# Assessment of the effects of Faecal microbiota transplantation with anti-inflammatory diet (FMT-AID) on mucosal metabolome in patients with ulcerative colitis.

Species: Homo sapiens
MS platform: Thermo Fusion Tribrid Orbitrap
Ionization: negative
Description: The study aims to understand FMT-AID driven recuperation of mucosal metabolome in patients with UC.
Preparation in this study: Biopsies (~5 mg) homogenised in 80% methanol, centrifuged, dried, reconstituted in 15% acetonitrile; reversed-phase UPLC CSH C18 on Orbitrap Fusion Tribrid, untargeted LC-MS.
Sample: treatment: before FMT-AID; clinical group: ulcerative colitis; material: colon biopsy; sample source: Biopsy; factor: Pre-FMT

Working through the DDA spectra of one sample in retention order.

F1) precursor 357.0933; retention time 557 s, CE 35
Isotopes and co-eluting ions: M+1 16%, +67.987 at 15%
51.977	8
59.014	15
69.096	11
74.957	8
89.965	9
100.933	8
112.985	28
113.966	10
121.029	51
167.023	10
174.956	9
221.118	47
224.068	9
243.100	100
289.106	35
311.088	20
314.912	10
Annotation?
No annotation.

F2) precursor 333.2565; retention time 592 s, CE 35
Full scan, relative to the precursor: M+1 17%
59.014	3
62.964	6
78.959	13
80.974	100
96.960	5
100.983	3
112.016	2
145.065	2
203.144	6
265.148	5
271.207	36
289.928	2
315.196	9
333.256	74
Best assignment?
Not annotated.
